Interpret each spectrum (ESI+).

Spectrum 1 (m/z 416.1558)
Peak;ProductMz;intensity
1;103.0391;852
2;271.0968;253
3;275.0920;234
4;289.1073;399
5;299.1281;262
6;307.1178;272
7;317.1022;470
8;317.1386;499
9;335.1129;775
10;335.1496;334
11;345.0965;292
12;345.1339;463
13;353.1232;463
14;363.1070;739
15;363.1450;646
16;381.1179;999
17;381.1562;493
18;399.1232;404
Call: Peaks explained: 381.1179 C18H21O9+, 103.0391 C4H7O3+. C18H26NO10+; most likely C18H22O10 as [M+NH4]+. No structure assigned. tR 223 s.

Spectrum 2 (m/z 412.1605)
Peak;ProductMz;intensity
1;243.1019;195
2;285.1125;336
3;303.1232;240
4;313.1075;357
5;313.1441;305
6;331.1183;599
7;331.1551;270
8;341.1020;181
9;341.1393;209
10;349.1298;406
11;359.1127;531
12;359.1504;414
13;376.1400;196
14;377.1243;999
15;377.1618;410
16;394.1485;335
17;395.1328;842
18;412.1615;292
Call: Composition C19H26NO9+; not identified further. tR 223 s.

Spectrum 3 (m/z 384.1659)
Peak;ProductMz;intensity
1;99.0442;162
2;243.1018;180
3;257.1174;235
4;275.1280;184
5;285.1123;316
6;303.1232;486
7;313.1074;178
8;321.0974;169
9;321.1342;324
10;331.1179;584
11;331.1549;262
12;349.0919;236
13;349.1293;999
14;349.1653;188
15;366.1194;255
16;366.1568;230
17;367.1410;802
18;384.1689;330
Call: C18H26NO8+; most likely C18H22O8 as [M+NH4]+. No structure assigned. tR 223 s.

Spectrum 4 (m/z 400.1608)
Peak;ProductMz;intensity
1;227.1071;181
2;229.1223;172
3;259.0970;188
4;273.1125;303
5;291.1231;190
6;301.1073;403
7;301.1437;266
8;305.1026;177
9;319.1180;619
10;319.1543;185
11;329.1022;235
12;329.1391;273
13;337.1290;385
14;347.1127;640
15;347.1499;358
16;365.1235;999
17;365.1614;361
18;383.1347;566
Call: Peaks explained: 383.1347 C18H23O9+, 365.1235 C18H21O8+, 347.1127 C18H19O7+, 337.1290 C17H21O7+, 319.1180 C17H19O6+, 301.1073 C17H17O5+. Composition C18H26NO9+; not identified further. tR 225 s.

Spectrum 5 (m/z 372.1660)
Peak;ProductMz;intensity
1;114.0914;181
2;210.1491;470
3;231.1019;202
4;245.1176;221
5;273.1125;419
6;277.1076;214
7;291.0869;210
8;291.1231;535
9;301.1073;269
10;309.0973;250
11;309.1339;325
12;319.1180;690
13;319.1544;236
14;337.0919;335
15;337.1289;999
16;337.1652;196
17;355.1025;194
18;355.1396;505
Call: Composition C17H26NO8+; not identified further. tR 225 s.

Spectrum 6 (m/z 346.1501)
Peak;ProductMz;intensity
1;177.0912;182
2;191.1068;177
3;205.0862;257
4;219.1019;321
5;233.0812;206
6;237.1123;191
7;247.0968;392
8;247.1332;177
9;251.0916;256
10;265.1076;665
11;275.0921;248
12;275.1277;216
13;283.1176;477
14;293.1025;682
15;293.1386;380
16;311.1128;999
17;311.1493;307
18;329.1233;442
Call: C15H24NO8+; most likely C15H20O8 as [M+NH4]+. No structure assigned. tR 226 s.

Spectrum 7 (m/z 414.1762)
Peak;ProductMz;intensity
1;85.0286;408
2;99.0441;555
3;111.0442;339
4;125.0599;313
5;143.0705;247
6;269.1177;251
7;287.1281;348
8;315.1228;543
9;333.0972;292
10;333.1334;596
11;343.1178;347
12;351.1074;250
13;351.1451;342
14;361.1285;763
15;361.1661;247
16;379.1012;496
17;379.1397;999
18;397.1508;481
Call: Fragment formulas: 397.1508 C19H25O9+, 379.1397 C19H23O8+, 361.1285 C19H21O7+, 333.1334 C18H21O6+, 315.1228 C18H19O5+, 99.0441 C5H7O2+. C19H28NO9+; most likely C19H24O9 as [M+NH4]+. No structure assigned. tR 226 s.

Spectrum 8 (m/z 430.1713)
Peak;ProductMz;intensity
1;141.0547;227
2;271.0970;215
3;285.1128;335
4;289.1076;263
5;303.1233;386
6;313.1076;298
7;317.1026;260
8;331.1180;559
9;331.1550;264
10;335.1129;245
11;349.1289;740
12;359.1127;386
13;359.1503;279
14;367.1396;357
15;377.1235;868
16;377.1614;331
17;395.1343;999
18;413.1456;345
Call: Fragments: 395.1343 C19H23O9+, 377.1235 C19H21O8+, 349.1289 C18H21O7+. C19H28NO10+; most likely C19H24O10 as [M+NH4]+. No structure assigned. tR 227 s.

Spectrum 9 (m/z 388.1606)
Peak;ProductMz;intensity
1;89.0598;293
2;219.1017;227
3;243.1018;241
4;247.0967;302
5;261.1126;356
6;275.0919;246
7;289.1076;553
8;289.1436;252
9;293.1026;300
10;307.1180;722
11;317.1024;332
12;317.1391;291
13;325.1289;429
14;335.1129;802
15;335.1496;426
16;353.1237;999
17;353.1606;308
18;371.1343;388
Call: C17H26NO9+; most likely C17H22O9 as [M+NH4]+. No structure assigned. Likely class: Prenol lipids. tR 228 s.

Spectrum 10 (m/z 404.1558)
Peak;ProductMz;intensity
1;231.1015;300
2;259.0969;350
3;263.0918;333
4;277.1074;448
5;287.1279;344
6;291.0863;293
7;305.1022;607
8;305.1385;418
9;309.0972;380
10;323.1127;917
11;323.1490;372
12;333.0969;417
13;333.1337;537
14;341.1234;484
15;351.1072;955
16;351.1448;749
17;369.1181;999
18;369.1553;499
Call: C17H26NO10+; most likely C17H22O10 as [M+NH4]+. No structure assigned. tR 228 s.

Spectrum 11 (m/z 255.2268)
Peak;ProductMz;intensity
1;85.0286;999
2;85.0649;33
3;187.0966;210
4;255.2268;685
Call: No annotation. tR 229 s.

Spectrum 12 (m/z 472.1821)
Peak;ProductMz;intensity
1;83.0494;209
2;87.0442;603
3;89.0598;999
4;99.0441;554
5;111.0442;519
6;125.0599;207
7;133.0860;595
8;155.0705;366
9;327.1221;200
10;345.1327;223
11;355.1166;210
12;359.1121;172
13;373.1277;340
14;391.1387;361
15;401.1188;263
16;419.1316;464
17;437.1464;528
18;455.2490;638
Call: C21H30NO11+; most likely C21H26O11 as [M+NH4]+. No structure assigned. tR 229 s.

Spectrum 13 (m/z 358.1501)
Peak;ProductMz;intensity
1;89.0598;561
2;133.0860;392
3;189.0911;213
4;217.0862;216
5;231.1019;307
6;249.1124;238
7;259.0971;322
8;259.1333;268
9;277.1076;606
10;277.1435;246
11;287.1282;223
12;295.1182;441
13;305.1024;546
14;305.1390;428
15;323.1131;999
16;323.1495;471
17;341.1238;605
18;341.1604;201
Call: Composition C16H24NO8+; not identified further. tR 230 s.

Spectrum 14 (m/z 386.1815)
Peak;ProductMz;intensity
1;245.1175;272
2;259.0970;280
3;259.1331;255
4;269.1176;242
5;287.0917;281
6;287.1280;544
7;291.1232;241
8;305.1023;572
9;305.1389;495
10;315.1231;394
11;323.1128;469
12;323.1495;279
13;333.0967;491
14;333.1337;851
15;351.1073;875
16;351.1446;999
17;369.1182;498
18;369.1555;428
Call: Fragments: 351.1446 C18H23O7+, 333.1337 C18H21O6+, 323.1128 C16H19O7+, 305.1389 C17H21O5+, 305.1023 C16H17O6+, 287.1280 C17H19O4+. C18H28NO8+; most likely C18H24O8 as [M+NH4]+. No structure assigned. tR 230 s.

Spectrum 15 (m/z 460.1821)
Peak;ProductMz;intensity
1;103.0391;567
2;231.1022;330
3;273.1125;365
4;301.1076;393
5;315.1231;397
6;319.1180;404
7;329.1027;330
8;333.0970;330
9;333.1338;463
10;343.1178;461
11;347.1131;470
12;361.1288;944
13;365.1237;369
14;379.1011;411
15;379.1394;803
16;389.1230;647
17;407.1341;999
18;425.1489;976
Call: Composition C20H30NO11+; not identified further. tR 230 s.

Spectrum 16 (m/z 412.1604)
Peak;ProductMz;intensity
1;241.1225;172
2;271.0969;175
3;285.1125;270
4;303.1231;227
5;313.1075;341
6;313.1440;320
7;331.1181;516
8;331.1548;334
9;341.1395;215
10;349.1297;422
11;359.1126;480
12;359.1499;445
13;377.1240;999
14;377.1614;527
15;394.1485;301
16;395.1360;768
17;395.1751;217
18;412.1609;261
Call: C19H26NO9+; most likely C19H22O9 as [M+NH4]+. No structure assigned. tR 231 s.

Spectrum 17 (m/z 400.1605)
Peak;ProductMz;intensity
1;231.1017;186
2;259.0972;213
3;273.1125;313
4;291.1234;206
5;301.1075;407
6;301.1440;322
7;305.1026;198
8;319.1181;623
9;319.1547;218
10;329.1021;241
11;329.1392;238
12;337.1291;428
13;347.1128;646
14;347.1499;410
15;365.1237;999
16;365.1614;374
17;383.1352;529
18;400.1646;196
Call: Assigned ions: 365.1237 C18H21O8+, 347.1128 C18H19O7+, 319.1181 C17H19O6+. Composition C18H26NO9+; not identified further. tR 231 s.

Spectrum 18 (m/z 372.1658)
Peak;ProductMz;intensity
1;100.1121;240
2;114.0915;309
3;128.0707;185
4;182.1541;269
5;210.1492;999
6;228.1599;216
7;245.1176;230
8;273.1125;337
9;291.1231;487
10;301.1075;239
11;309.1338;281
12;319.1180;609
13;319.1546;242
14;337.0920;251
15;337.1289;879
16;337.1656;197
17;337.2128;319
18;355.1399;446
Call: Composition C17H26NO8+; not identified further. tR 231 s.

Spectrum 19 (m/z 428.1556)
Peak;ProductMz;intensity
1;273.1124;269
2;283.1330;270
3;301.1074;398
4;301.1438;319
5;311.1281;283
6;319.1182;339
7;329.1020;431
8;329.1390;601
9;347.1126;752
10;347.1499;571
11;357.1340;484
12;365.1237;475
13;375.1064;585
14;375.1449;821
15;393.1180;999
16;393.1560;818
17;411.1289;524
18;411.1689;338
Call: Fragments: 411.1289 C19H23O10+, 393.1180 C19H21O9+, 365.1237 C18H21O8+, 347.1126 C18H19O7+. C19H26NO10+; most likely C19H22O10 as [M+NH4]+. No structure assigned. tR 232 s.

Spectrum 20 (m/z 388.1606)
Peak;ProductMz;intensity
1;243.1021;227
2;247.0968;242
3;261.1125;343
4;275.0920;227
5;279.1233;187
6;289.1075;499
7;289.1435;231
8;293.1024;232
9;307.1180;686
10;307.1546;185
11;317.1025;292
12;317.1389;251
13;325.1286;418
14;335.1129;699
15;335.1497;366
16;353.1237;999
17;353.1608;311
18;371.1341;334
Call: C17H26NO9+; most likely C17H22O9 as [M+NH4]+. No structure assigned. Likely class: Prenol lipids. tR 234 s.

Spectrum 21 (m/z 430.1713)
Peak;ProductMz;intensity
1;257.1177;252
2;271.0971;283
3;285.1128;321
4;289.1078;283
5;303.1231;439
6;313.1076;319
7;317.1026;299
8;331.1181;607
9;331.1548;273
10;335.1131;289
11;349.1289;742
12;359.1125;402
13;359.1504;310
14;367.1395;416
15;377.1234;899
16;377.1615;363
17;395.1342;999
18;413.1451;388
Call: C19H28NO10+; most likely C19H24O10 as [M+NH4]+. No structure assigned. tR 234 s.

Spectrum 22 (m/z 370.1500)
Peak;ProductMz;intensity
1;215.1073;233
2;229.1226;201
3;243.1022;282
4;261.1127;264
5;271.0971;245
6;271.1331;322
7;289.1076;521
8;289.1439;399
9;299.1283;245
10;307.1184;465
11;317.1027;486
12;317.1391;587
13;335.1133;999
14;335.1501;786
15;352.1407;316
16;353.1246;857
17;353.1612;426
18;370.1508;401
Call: Composition C17H24NO8+; not identified further. tR 234 s.

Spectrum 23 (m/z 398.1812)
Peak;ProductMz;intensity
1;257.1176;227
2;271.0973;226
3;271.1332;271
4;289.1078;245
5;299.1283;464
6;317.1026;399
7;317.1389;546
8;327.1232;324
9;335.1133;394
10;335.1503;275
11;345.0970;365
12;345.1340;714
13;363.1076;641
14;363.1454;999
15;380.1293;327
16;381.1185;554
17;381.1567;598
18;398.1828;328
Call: Peaks explained: 363.1454 C19H23O7+, 345.1340 C19H21O6+, 317.1389 C18H21O5+. C19H28NO8+; most likely C19H24O8 as [M+NH4]+. No structure assigned. tR 234 s.

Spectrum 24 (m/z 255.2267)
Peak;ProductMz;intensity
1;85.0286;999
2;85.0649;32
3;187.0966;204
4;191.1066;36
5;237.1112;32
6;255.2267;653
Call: No annotation. tR 235 s.

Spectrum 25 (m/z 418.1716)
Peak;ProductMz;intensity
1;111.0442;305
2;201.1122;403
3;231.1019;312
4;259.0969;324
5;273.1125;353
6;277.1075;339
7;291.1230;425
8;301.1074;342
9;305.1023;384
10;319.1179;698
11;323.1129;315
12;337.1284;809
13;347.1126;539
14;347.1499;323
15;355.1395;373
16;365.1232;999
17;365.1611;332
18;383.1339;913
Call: C18H28NO10+; most likely C18H24O10 as [M+NH4]+. No structure assigned. tR 235 s.

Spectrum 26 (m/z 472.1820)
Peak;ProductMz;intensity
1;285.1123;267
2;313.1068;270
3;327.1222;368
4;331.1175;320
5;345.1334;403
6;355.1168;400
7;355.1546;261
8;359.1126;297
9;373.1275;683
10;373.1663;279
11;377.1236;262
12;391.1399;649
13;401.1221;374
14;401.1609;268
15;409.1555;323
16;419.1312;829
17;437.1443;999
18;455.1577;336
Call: Fragment formulas: 437.1443 C21H25O10+, 391.1399 C20H23O8+, 373.1275 C20H21O7+. C21H30NO11+; most likely C21H26O11 as [M+NH4]+. No structure assigned. tR 236 s.

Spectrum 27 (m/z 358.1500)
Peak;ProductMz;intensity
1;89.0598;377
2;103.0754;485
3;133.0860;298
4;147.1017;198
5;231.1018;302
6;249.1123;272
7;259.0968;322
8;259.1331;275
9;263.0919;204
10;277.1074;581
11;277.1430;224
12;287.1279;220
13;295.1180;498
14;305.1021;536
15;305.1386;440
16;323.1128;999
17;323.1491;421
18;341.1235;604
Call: Composition C16H24NO8+; not identified further. tR 237 s.

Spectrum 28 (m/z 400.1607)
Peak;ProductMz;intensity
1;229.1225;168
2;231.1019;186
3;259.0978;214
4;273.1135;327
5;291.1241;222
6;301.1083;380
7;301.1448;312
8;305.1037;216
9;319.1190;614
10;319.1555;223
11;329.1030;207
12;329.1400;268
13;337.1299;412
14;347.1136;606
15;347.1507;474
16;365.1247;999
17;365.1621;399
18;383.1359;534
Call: C18H26NO9+; most likely C18H22O9 as [M+NH4]+. No structure assigned. tR 237 s.

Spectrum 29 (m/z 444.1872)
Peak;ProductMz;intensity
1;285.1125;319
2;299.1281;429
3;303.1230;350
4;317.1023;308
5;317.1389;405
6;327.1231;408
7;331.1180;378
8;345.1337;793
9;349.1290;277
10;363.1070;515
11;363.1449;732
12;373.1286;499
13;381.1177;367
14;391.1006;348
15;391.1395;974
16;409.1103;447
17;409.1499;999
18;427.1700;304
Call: Assigned ions: 409.1499 C20H25O9+, 391.1395 C20H23O8+. C20H30NO10+; most likely C20H26O10 as [M+NH4]+. No structure assigned. tR 238 s.

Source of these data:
Source given for the study: environmental samples
Mass spectrometer: Q Exactive
Study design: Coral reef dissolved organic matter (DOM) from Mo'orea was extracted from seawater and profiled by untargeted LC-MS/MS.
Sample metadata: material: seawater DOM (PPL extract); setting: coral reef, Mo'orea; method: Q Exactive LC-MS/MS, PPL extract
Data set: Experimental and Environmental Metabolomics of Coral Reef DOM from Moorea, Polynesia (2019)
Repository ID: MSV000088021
